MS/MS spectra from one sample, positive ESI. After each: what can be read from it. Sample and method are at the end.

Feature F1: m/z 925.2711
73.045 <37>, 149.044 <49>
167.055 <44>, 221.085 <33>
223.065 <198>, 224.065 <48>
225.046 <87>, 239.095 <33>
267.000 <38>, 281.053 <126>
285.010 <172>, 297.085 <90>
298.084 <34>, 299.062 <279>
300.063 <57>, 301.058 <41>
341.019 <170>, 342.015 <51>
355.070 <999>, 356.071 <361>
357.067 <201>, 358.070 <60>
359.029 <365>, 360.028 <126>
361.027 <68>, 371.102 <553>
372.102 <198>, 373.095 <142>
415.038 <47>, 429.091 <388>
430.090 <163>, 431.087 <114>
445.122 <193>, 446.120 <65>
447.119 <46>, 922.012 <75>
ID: Not annotated. Observed at 650 s.

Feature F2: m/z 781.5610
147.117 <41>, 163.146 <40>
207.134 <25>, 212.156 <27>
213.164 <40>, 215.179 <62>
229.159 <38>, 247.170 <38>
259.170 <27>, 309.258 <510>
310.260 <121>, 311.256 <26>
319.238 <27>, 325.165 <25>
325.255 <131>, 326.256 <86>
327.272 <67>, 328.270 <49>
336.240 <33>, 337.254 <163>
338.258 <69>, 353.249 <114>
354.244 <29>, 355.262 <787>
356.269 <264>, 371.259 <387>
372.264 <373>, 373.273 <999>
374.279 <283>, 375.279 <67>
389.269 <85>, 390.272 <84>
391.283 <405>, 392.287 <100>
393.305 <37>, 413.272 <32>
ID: The ion is C48H77O8+. Likely class: Steroids and steroid derivatives. Confidence 1.00. Observed at 343 s.
Annotated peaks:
- 147.117 = C11H15+
- 213.164 = C16H21+
- 215.179 = C16H23+
- 309.258 = C23H33+
- 337.254 = C24H33O+
- 355.262 = C24H35O2+
- 371.259 = C24H35O3+
- 373.273 = C24H37O3+
- 389.269 = C24H37O4+
- 391.283 = C24H39O4+

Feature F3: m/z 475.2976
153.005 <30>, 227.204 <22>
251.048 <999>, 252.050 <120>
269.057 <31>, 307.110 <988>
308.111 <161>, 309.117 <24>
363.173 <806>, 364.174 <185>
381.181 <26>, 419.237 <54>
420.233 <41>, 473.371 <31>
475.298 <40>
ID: C28H44O4P+; most likely C28H43O4P as [M+H]+. No structure assigned. Likely class: Organic phosphoric acids and derivatives. Confidence 0.90. Observed at 496 s.
Annotated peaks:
- 251.048 = C12H12O4P+
- 307.110 = C16H20O4P+ (loss of C12H24)
- 363.173 = C20H28O4P+ (loss of C8H16)
- 475.298 = C28H44O4P+ (precursor)
Structure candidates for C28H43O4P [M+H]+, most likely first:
- bis(2,4-ditert-butylphenyl) hydrogen phosphate, CC(C)(C)c1ccc(OP(=O)(O)Oc2ccc(C(C)(C)C)cc2C(C)(C)C)c(C(C)(C)C)c1 (0.30)
- bis(2,6-ditert-butylphenyl) hydrogen phosphate, CC(C)(C)c1cccc(C(C)(C)C)c1OP(=O)(O)Oc1c(C(C)(C)C)cccc1C(C)(C)C (0.07)
- CC(C)(C)CC(C)(C)c1ccc(OP(=O)(O)Oc2ccc(C(C)(C)CC(C)(C)C)cc2)cc1 (0.04)
- bis(3,5-ditert-butylphenyl) hydrogen phosphate, CC(C)(C)c1cc(OP(=O)(O)Oc2cc(C(C)(C)C)cc(C(C)(C)C)c2)cc(C(C)(C)C)c1 (0.03)
- other (0.56)

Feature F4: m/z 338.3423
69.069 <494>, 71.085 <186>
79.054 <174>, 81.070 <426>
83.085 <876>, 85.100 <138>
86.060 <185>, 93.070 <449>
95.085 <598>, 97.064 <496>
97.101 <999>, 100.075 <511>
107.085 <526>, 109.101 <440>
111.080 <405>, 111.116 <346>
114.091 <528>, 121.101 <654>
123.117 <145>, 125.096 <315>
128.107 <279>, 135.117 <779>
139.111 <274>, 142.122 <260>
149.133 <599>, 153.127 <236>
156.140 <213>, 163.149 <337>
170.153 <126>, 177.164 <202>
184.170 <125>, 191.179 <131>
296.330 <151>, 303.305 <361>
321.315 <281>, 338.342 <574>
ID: The ion is C22H44NO+. Likely class: Fatty Acyls. Confidence 1.00. Observed at 551 s.
Annotated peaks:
- 69.069 = C5H9+
- 71.085 = C5H11+
- 79.054 = C6H7+
- 81.070 = C6H9+
- 83.085 = C6H11+
- 85.100 = C6H13+
- 86.060 = C4H8NO+
- 93.070 = C7H9+
- 95.085 = C7H11+
- 97.064 = C6H9O+
- 97.101 = C7H13+
- 100.075 = C5H10NO+
- 107.085 = C8H11+
- 109.101 = C8H13+
- 111.080 = C7H11O+
- 111.116 = C8H15+
- 114.091 = C6H12NO+
- 121.101 = C9H13+
- 123.117 = C9H15+
- 125.096 = C8H13O+
- 128.107 = C7H14NO+
- 135.117 = C10H15+
- 139.111 = C9H15O+ (loss of C13H29N)
- 142.122 = C8H16NO+ (loss of C14H28)
- 149.133 = C11H17+ (loss of C11H27NO)
- 153.127 = C10H17O+ (loss of C12H27N)
- 163.149 = C12H19+ (loss of C10H25NO)
- 170.153 = C10H20NO+ (loss of C12H24)
- 177.164 = C13H21+ (loss of C9H23NO)
- 184.170 = C11H22NO+ (loss of C11H22)
- 303.305 = C22H39+ (loss of H2O + NH3)
- 321.315 = C22H41O+ (loss of NH3)
- 338.342 = C22H44NO+ (precursor)

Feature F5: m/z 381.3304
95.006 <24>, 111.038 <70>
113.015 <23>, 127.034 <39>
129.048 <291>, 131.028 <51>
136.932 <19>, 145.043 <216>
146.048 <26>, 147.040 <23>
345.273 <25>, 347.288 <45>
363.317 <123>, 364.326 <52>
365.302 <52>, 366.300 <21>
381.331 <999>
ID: Unknown. Observed at 463 s.

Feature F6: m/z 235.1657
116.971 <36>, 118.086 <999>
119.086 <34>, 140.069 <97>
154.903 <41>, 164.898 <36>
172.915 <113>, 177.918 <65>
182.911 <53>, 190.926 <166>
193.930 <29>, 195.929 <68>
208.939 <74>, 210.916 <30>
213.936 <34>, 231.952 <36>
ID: The ion is C10H23N2O4+. Confidence 0.94. Observed at 691 s.
Annotated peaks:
- 118.086 = C5H12NO2+ (loss of C5H11NO2)

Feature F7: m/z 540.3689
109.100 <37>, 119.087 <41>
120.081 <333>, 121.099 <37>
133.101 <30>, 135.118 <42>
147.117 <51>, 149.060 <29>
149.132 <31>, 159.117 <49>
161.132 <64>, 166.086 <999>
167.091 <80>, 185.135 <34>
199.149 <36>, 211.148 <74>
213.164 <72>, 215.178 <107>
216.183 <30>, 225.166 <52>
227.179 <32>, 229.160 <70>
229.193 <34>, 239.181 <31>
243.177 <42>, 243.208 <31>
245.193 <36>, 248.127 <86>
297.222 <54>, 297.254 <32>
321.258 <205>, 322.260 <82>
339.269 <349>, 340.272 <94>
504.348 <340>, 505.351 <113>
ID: Neutral formula C33H49NO5 ([M+H]+); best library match Phe-DCA, SMILES CC(CCC(=O)NC(Cc1ccccc1)C(=O)O)C1CCC2C3CCC4CC(O)CCC4(C)C3CC(O)C12C. Ambiguous: Phenylalanine conjugated chenodeoxycholic acid (CC(CCC(=O)NC(Cc1ccccc1)C(=O)O)C1CCC2C3C(O)CC4CC(O)CCC4(C)C3CCC12C) fits too. Observed at 376 s.
Annotated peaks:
- 120.081 = C8H10N+
- 133.101 = C10H13+
- 135.118 = C10H15+
- 147.117 = C11H15+
- 149.060 = C9H9O2+
- 149.132 = C11H17+
- 159.117 = C12H15+
- 161.132 = C12H17+
- 166.086 = C9H12NO2+
- 199.149 = C15H19+
- 211.148 = C16H19+
- 213.164 = C16H21+
- 227.179 = C17H23+
- 248.127 = C14H18NO3+
- 297.222 = C21H29O+
- 321.258 = C24H33+
- 339.269 = C24H35O+
- 504.348 = C33H46NO3+ (loss of 2 H2O)

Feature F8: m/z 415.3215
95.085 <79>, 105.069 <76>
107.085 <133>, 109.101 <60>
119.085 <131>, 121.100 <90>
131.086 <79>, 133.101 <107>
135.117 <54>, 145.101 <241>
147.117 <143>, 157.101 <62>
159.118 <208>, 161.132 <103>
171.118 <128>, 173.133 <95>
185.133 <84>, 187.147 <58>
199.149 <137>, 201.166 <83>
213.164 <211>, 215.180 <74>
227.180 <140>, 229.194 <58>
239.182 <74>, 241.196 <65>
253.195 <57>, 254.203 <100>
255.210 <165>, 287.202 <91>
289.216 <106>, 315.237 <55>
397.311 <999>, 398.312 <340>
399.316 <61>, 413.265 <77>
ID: The ion is C27H43O3+. Likely class: Steroids and steroid derivatives. Confidence 1.00. Observed at 365 s.
Annotated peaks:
- 95.085 = C7H11+
- 105.069 = C8H9+
- 107.085 = C8H11+
- 109.101 = C8H13+
- 119.085 = C9H11+
- 121.100 = C9H13+
- 131.086 = C10H11+
- 133.101 = C10H13+
- 135.117 = C10H15+
- 145.101 = C11H13+
- 147.117 = C11H15+
- 157.101 = C12H13+
- 161.132 = C12H17+
- 171.118 = C13H15+
- 173.133 = C13H17+
- 185.133 = C14H17+
- 199.149 = C15H19+
- 213.164 = C16H21+
- 215.180 = C16H23+
- 227.180 = C17H23+ (loss of C10H20O3)
- 229.194 = C17H25+ (loss of C10H18O3)
- 241.196 = C18H25+ (loss of C9H18O3)
- 253.195 = C19H25+ (loss of C8H18O3)
- 255.210 = C19H27+ (loss of C8H16O3)
- 287.202 = C19H27O2+ (loss of C8H16O)
- 289.216 = C19H29O2+ (loss of C8H14O)
- 397.311 = C27H41O2+ (loss of H2O)

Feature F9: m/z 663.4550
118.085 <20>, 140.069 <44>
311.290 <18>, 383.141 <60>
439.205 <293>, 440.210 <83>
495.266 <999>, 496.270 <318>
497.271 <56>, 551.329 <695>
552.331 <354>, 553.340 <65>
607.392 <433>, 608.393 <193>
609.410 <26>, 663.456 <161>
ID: Tris(2,4-di-tert-butylphenyl)phosphate, C42H63O4P, [M+H]+, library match (level 2). SMILES CC(C)(C)c1ccc(OP(=O)(Oc2ccc(C(C)(C)C)cc2C(C)(C)C)Oc2ccc(C(C)(C)C)cc2C(C)(C)C)c(C(C)(C)C)c1. Compound class: Organic acids and derivatives / Organic phosphoric acids and derivatives. Observed at 674 s.
Annotated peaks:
- 383.141 = C22H24O4P+
- 439.205 = C26H32O4P+
- 495.266 = C30H40O4P+ (loss of C12H24)
- 551.329 = C34H48O4P+ (loss of C8H16)
- 607.392 = C38H56O4P+ (loss of C4H8)
- 663.456 = C42H64O4P+ (precursor)

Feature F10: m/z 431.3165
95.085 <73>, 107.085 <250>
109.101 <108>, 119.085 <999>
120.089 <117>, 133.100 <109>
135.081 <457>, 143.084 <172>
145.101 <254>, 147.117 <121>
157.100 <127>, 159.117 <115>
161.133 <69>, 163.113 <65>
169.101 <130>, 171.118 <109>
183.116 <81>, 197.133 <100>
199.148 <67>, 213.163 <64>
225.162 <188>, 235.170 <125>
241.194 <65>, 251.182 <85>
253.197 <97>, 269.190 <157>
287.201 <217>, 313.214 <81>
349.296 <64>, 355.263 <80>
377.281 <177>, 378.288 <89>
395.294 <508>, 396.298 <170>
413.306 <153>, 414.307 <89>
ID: The ion is C27H43O4+. Likely class: Steroids and steroid derivatives. Confidence 1.00. Observed at 346 s.
Annotated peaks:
- 95.085 = C7H11+
- 107.085 = C8H11+
- 109.101 = C8H13+
- 119.085 = C9H11+
- 133.100 = C10H13+
- 135.081 = C9H11O+
- 145.101 = C11H13+
- 147.117 = C11H15+
- 159.117 = C12H15+
- 161.133 = C12H17+
- 163.113 = C11H15O+
- 169.101 = C13H13+
- 171.118 = C13H15+
- 197.133 = C15H17+
- 199.148 = C15H19+
- 213.163 = C16H21+
- 235.170 = C15H23O2+ (loss of C12H20O2)
- 269.190 = C19H25O+ (loss of C8H18O3)
- 287.201 = C19H27O2+ (loss of C8H16O2)
- 355.263 = C24H35O2+ (loss of C3H8O2)
- 395.294 = C27H39O2+ (loss of 2 H2O)
- 413.306 = C27H41O3+ (loss of H2O)

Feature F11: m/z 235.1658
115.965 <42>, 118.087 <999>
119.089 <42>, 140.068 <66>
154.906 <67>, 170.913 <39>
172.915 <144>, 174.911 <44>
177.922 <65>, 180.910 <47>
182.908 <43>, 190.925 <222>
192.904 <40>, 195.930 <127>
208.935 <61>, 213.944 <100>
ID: The ion is C10H23N2O4+. Confidence 0.94. Observed at 687 s.
Annotated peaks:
- 118.087 = C5H12NO2+ (loss of C5H11NO2)

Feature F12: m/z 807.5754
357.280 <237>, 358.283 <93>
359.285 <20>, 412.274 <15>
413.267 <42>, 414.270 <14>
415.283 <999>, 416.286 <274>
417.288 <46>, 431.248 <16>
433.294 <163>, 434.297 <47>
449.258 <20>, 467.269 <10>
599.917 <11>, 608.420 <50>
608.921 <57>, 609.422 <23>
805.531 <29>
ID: The ion is C48H80NaO8+. Likely class: Steroids and steroid derivatives. Confidence 1.00. Observed at 358 s.
Annotated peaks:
- 357.280 = C24H37O2+
- 413.267 = C24H38NaO4+

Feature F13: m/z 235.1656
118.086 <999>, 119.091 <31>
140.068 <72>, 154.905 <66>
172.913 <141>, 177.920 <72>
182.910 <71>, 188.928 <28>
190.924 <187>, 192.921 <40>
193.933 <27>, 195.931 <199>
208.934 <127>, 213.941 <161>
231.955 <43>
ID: The ion is C10H23N2O4+. Confidence 0.94. Observed at 681 s.
Annotated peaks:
- 118.086 = C5H12NO2+ (loss of C5H11NO2)

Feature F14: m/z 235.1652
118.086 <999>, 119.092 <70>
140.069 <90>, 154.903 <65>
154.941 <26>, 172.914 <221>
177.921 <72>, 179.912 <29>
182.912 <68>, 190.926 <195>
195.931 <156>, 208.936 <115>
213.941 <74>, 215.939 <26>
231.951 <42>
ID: The ion is C10H23N2O4+. Confidence 0.94. Observed at 665 s.
Annotated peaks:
- 118.086 = C5H12NO2+ (loss of C5H11NO2)

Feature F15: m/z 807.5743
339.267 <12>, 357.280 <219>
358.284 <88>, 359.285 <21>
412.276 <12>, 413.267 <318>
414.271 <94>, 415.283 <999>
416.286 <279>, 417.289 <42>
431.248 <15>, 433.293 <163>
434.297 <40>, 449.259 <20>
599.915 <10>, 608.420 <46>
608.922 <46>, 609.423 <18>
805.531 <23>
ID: The ion is C48H80NaO8+. Likely class: Steroids and steroid derivatives. Confidence 1.00. Observed at 360 s.
Annotated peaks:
- 357.280 = C24H37O2+
- 413.267 = C24H38NaO4+

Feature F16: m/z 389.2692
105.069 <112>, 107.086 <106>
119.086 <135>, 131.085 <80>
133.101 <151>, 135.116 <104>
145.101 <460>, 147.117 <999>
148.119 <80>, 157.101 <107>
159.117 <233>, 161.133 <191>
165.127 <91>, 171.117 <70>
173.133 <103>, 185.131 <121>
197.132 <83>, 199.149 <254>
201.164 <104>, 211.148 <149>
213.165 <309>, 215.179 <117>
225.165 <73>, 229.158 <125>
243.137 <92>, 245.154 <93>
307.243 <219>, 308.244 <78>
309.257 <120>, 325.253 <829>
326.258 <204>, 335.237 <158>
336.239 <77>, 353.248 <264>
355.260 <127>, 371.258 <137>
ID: The ion is C24H37O4+. Likely class: Steroids and steroid derivatives. Confidence 1.00. Observed at 346 s.
Annotated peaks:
- 105.069 = C8H9+
- 107.086 = C8H11+
- 119.086 = C9H11+
- 131.085 = C10H11+
- 133.101 = C10H13+
- 135.116 = C10H15+
- 145.101 = C11H13+
- 147.117 = C11H15+
- 157.101 = C12H13+
- 159.117 = C12H15+
- 161.133 = C12H17+
- 165.127 = C11H17O+
- 171.117 = C13H15+
- 173.133 = C13H17+
- 197.132 = C15H17+ (loss of C9H20O4)
- 199.149 = C15H19+ (loss of C9H18O4)
- 201.164 = C15H21+ (loss of C9H16O4)
- 211.148 = C16H19+ (loss of C8H18O4)
- 215.179 = C16H23+ (loss of C8H14O4)
- 225.165 = C17H21+ (loss of C7H16O4)
- 245.154 = C16H21O2+ (loss of C8H16O2)
- 307.243 = C23H31+ (loss of CH6O4)
- 309.257 = C23H33+ (loss of CH4O4)
- 325.253 = C23H33O+ (loss of CH2O2 + H2O)
- 335.237 = C24H31O+ (loss of 3 H2O)
- 353.248 = C24H33O2+ (loss of 2 H2O)
- 371.258 = C24H35O3+ (loss of H2O)

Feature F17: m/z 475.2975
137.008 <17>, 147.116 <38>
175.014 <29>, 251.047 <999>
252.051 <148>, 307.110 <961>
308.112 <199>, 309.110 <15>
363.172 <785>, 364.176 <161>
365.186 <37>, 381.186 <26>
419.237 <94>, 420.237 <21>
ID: C28H44O4P+; most likely C28H43O4P as [M+H]+. No structure assigned. Likely class: Organic phosphoric acids and derivatives. Confidence 0.90. Observed at 497 s.
Annotated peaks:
- 251.047 = C12H12O4P+
- 307.110 = C16H20O4P+ (loss of C12H24)
- 363.172 = C20H28O4P+ (loss of C8H16)
- 419.237 = C24H36O4P+ (loss of C4H8)
Structure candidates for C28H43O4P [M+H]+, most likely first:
- bis(2,4-ditert-butylphenyl) hydrogen phosphate, CC(C)(C)c1ccc(OP(=O)(O)Oc2ccc(C(C)(C)C)cc2C(C)(C)C)c(C(C)(C)C)c1 (0.30)
- bis(2,6-ditert-butylphenyl) hydrogen phosphate, CC(C)(C)c1cccc(C(C)(C)C)c1OP(=O)(O)Oc1c(C(C)(C)C)cccc1C(C)(C)C (0.07)
- CC(C)(C)CC(C)(C)c1ccc(OP(=O)(O)Oc2ccc(C(C)(C)CC(C)(C)C)cc2)cc1 (0.04)
- bis(3,5-ditert-butylphenyl) hydrogen phosphate, CC(C)(C)c1cc(OP(=O)(O)Oc2cc(C(C)(C)C)cc(C(C)(C)C)c2)cc(C(C)(C)C)c1 (0.03)
- other (0.56)

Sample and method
Organism: Acinonyx jubatus
MS platform: maXis
This injection: treatment: Special Beef diet; health: healthy; material: feces
Dataset: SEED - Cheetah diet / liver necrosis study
